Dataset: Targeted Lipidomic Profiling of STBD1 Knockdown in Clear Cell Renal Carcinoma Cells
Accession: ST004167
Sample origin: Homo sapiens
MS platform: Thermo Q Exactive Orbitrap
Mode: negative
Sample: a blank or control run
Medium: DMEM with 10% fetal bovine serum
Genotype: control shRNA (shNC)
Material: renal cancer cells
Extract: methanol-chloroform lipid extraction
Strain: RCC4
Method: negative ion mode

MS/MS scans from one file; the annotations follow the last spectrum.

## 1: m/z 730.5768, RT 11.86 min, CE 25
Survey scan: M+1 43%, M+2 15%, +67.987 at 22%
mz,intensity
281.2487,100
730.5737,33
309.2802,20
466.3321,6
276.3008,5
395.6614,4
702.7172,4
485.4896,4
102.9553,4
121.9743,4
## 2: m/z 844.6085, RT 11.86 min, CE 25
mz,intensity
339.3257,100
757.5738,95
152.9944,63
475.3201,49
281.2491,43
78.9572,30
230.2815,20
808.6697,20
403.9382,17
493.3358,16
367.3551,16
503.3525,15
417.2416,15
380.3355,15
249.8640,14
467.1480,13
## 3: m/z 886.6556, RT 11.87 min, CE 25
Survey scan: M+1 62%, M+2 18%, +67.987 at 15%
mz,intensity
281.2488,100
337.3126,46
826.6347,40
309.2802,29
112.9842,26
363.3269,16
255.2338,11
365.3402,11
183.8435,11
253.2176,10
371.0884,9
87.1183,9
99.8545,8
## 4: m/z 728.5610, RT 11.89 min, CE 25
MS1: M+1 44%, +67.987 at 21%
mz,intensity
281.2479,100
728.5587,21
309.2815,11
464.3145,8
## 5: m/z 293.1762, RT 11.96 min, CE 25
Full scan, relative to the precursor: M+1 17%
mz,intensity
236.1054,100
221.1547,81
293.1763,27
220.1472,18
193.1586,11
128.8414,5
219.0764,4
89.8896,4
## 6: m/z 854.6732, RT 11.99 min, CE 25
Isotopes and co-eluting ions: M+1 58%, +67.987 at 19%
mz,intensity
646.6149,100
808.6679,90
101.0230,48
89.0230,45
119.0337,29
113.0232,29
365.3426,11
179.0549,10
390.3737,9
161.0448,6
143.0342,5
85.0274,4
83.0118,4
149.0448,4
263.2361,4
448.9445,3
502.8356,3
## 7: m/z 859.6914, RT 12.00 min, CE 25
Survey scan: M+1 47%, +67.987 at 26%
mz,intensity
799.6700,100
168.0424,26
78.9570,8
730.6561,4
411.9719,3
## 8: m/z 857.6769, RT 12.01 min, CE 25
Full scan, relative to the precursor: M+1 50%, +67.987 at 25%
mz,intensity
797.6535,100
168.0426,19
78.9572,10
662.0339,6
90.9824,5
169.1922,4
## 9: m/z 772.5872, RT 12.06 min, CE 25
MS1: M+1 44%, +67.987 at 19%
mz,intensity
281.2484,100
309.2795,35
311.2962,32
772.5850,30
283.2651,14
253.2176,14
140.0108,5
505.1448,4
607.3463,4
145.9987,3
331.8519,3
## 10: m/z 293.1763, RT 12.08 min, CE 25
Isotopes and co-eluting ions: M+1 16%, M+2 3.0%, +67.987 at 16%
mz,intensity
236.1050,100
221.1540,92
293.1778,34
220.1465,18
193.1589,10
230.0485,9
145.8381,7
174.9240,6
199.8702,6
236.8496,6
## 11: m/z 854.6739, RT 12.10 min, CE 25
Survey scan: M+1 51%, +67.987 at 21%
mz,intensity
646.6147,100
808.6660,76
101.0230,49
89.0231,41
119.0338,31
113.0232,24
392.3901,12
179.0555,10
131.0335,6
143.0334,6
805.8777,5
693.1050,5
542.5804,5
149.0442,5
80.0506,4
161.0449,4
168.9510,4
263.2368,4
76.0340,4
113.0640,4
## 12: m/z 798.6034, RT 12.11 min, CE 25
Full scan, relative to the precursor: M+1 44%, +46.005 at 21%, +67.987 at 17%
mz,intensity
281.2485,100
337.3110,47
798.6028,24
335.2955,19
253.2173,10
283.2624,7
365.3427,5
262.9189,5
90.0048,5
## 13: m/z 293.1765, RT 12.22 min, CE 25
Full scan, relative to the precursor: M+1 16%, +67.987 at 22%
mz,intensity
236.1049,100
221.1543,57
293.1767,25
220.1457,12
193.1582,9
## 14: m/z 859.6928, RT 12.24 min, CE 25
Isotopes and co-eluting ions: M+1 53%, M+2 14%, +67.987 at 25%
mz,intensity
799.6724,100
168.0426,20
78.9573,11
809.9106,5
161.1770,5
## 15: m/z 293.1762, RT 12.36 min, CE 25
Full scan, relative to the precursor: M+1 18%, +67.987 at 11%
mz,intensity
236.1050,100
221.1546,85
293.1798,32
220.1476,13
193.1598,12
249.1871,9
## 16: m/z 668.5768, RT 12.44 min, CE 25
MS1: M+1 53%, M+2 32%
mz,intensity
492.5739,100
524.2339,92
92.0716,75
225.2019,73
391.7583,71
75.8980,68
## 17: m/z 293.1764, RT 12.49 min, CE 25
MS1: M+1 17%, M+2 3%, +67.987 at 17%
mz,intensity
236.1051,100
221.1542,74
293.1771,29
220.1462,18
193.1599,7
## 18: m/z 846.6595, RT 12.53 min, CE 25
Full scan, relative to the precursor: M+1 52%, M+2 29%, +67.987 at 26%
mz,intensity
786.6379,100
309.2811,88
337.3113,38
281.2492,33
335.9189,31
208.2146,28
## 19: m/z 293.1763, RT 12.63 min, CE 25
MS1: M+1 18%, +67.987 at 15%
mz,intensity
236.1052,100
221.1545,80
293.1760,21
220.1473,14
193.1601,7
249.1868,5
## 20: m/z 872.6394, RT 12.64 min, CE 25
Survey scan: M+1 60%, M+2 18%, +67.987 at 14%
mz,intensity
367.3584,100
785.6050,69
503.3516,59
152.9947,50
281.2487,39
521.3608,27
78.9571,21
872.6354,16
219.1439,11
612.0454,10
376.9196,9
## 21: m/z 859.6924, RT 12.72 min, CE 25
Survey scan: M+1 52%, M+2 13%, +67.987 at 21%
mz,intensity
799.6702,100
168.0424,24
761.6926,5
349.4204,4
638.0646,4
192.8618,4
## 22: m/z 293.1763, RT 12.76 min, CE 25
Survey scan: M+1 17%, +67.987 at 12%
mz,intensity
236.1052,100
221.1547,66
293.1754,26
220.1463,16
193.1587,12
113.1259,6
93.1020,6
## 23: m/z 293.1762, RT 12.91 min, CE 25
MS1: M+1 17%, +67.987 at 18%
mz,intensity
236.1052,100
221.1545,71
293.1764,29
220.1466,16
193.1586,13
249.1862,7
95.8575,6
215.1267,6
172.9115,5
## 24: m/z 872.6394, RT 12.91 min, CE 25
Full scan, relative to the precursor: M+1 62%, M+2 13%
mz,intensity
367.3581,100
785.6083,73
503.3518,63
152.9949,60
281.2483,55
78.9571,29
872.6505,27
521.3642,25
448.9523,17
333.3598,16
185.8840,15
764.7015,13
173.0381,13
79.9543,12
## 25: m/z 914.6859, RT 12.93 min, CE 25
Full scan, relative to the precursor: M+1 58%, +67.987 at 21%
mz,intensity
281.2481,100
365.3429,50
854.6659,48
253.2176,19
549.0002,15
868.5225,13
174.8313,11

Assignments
1 (730.5768): Likely formula C41H82NO7P ([M-H]-, ion C41H81NO7P-). Likely class: Glycerophospholipids.
Assigned peaks: 281.2487 = C18H33O2-; 309.2802 = C20H37O2-; 730.5737 = C41H81NO7P- precursor
2 (844.6085): Ion formula C46H87NO10P-; adduct and structure open. Likely class: Glycerophospholipids. Confidence 0.99.
Assigned peaks: 281.2491 = C18H33O2-; 339.3257 = C22H43O2-; 417.2416 = C21H38O6P-; 475.3201 = C25H48O6P-; 757.5738 = C43H82O8P- loss of C3H5NO2
3 (886.6556): Level 3: PC 40:2 | C48H92NO8P | [M+HCOO]-.
Assigned peaks: 87.1183 = C6H15-; 253.2176 = C16H29O2-; 281.2488 = C18H33O2-; 309.2802 = C20H37O2-; 363.3269 = C24H43O2-; 826.6347 = C47H89NO8P- loss of C2H4O2
4 (728.5610): Likely formula C41H80NO7P ([M-H]-, ion C41H79NO7P-). Likely class: Glycerophospholipids. Confidence 0.99.
Assigned peaks: 281.2479 = C18H33O2-; 464.3145 = C23H47NO6P-; 728.5587 = C41H79NO7P- precursor
5 (293.1762): Ion formula C17H25O4-; adduct and structure open. Confidence 1.00.
Assigned peaks: 220.1472 = C14H20O2-•; 221.1547 = C14H21O2- loss of C3H4O2; 236.1054 = C13H16O4-•; 293.1763 = C17H25O4- precursor
6 (854.6732): Ion formula C49H92NO10-; adduct and structure open.
Assigned peaks: 143.0342 = C6H7O4-; 161.0448 = C6H9O5-; 365.3426 = C24H45O2-; 390.3737 = C26H48NO-; 646.6149 = C42H80NO3-; 808.6679 = C48H90NO8- loss of CH2O2
7 (859.6914): Level 3: SM 42:1;O2 | C47H95N2O6P | [M+HCOO]-. Only the total of carbons and double bonds is known.
Assigned peaks: 168.0424 = C4H11NO4P-; 799.6700 = C46H92N2O6P- loss of C2H4O2
8 (857.6769): SM 42:2;O2, C47H93N2O6P, [M+HCOO]-; sphingomyelin by its class-specific fragments.
Assigned peaks: 168.0426 = C4H11NO4P-; 797.6535 = C46H90N2O6P- loss of C2H4O2
9 (772.5872): Lipid: PE 38:1 (C43H84NO8P, [M-H]-). Sum composition; the individual chains are not resolved.
Assigned peaks: 140.0108 = C2H7NO4P-; 253.2176 = C16H29O2-; 281.2484 = C18H33O2-; 309.2795 = C20H37O2-; 311.2962 = C20H39O2-; 772.5850 = C43H83NO8P- precursor
10 (293.1763): Likely formula C17H26O4 ([M-H]-, ion C17H25O4-). Confidence 0.97.
Possible structures for C17H26O4 [M-H]- (probability): CC(C)(C)C1=CC(O)(CCC(=O)O)C=C(C(C)(C)C)C1=O (0.36); CCOC(=O)C1=CC(O)(C(C)(C)C)C(=O)C(C(C)(C)C)=C1 (0.04); (3,5-ditert-butyl-4-hydroxyphenyl) 3-hydroxypropanoate, CC(C)(C)c1cc(OC(=O)CCO)cc(C(C)(C)C)c1O (0.04); none of these (0.56)
Assigned peaks: 193.1589 = C13H21O- loss of C4H4O3; 220.1465 = C14H20O2-•; 221.1540 = C14H21O2- loss of C3H4O2; 236.1050 = C13H16O4-•; 293.1778 = C17H25O4- precursor
11 (854.6739): Ion formula C49H92NO10-; adduct and structure open. Confidence 1.00.
Assigned peaks: 80.0506 = C5H6N-; 161.0449 = C6H9O5-; 179.0555 = C6H11O6-; 392.3901 = C26H50NO-; 646.6147 = C42H80NO3-; 808.6660 = C48H90NO8- loss of CH2O2
12 (798.6034): Ion formula C45H85NO8P-; adduct and structure open. Likely class: Glycerophospholipids.
Assigned peaks: 253.2173 = C16H29O2-; 281.2485 = C18H33O2-; 335.2955 = C22H39O2-; 337.3110 = C22H41O2-; 365.3427 = C24H45O2-; 798.6028 = C45H85NO8P- precursor
13 (293.1765): Likely formula C17H26O4 ([M-H]-, ion C17H25O4-).
Possible structures for C17H26O4 [M-H]- (probability): CC(C)(C)C1=CC(O)(CCC(=O)O)C=C(C(C)(C)C)C1=O (0.37); CCOC(=O)C1=CC(O)(C(C)(C)C)C(=O)C(C(C)(C)C)=C1 (0.04); (3,5-ditert-butyl-4-hydroxyphenyl) 3-hydroxypropanoate, CC(C)(C)c1cc(OC(=O)CCO)cc(C(C)(C)C)c1O (0.04); none of these (0.55)
Assigned peaks: 221.1543 = C14H21O2- loss of C3H4O2; 236.1049 = C13H16O4-•; 293.1767 = C17H25O4- precursor
14 (859.6928): Lipid: SM 42:1;O2 (C47H95N2O6P, [M+HCOO]-).
Assigned peaks: 168.0426 = C4H11NO4P-
15 (293.1762): Likely formula C17H26O4 ([M-H]-, ion C17H25O4-).
Possible structures for C17H26O4 [M-H]- (probability): CC(C)(C)C1=CC(O)(CCC(=O)O)C=C(C(C)(C)C)C1=O (0.37); CCOC(=O)C1=CC(O)(C(C)(C)C)C(=O)C(C(C)(C)C)=C1 (0.04); (3,5-ditert-butyl-4-hydroxyphenyl) 3-hydroxypropanoate, CC(C)(C)c1cc(OC(=O)CCO)cc(C(C)(C)C)c1O (0.04); none of these (0.55)
Assigned peaks: 193.1598 = C13H21O- loss of C4H4O3; 220.1476 = C14H20O2-•; 221.1546 = C14H21O2- loss of C3H4O2; 236.1050 = C13H16O4-•
16 (668.5768): Not annotated.
17 (293.1764): Likely formula C17H26O4 ([M-H]-, ion C17H25O4-). Confidence 0.99.
Possible structures for C17H26O4 [M-H]- (probability): CC(C)(C)C1=CC(O)(CCC(=O)O)C=C(C(C)(C)C)C1=O (0.37); CCOC(=O)C1=CC(O)(C(C)(C)C)C(=O)C(C(C)(C)C)=C1 (0.04); (3,5-ditert-butyl-4-hydroxyphenyl) 3-hydroxypropanoate, CC(C)(C)c1cc(OC(=O)CCO)cc(C(C)(C)C)c1O (0.04); none of these (0.55)
Assigned peaks: 193.1599 = C13H21O- loss of C4H4O3; 220.1462 = C14H20O2-•; 221.1542 = C14H21O2- loss of C3H4O2; 236.1051 = C13H16O4-•; 293.1771 = C17H25O4- precursor
18 (846.6595): Likely formula C46H92NO7P ([M+HCOO]-, ion C47H93NO9P-). Likely class: Glycerophospholipids.
Assigned peaks: 281.2492 = C18H33O2-; 337.3113 = C22H41O2-; 786.6379 = C45H89NO7P- loss of C2H4O2
19 (293.1763): Ion formula C17H25O4-; adduct and structure open.
Assigned peaks: 193.1601 = C13H21O- loss of C4H4O3; 220.1473 = C14H20O2-•; 221.1545 = C14H21O2- loss of C3H4O2; 236.1052 = C13H16O4-•; 249.1868 = C16H25O2- loss of CO2; 293.1760 = C17H25O4- precursor
20 (872.6394): Lipid: PS 18:1_24:0 (C48H92NO10P, [M-H]-).
Assigned peaks: 281.2487 = C18H33O2-; 367.3584 = C24H47O2-; 503.3516 = C27H52O6P-; 521.3608 = C27H54O7P-; 785.6050 = C45H86O8P- loss of C3H5NO2; 872.6354 = C48H91NO10P- precursor
21 (859.6924): Level 3: SM 42:1;O2 | C47H95N2O6P | [M+HCOO]-.
Assigned peaks: 168.0424 = C4H11NO4P-; 799.6702 = C46H92N2O6P- loss of C2H4O2
22 (293.1763): Likely formula C17H26O4 ([M-H]-, ion C17H25O4-). Confidence 0.98.
Possible structures for C17H26O4 [M-H]- (probability): CC(C)(C)C1=CC(O)(CCC(=O)O)C=C(C(C)(C)C)C1=O (0.36); CCOC(=O)C1=CC(O)(C(C)(C)C)C(=O)C(C(C)(C)C)=C1 (0.04); (3,5-ditert-butyl-4-hydroxyphenyl) 3-hydroxypropanoate, CC(C)(C)c1cc(OC(=O)CCO)cc(C(C)(C)C)c1O (0.04); none of these (0.56)
Assigned peaks: 193.1587 = C13H21O- loss of C4H4O3; 220.1463 = C14H20O2-•; 221.1547 = C14H21O2- loss of C3H4O2; 236.1052 = C13H16O4-•; 293.1754 = C17H25O4- precursor
23 (293.1762): Ion formula C17H25O4-; adduct and structure open. Confidence 1.00.
Assigned peaks: 220.1466 = C14H20O2-•; 221.1545 = C14H21O2- loss of C3H4O2; 236.1052 = C13H16O4-•; 249.1862 = C16H25O2- loss of CO2; 293.1764 = C17H25O4- precursor
24 (872.6394): PS 18:1_24:0, C48H92NO10P, [M-H]-; phosphatidylserine by its class-specific fragments. Double-bond positions are not determined.
Assigned peaks: 152.9949 = C3H6O5P-; 173.0381 = C7H10O3P-; 281.2483 = C18H33O2-; 367.3581 = C24H47O2-; 503.3518 = C27H52O6P-; 521.3642 = C30H52NO4P-•
25 (914.6859): [M+HCOO]- of PC 18:1_24:1, C50H96NO8P (rule-based lipid annotation).
Assigned peaks: 253.2176 = C16H29O2-; 281.2481 = C18H33O2-; 365.3429 = C24H45O2-; 854.6659 = C49H93NO8P- loss of C2H4O2
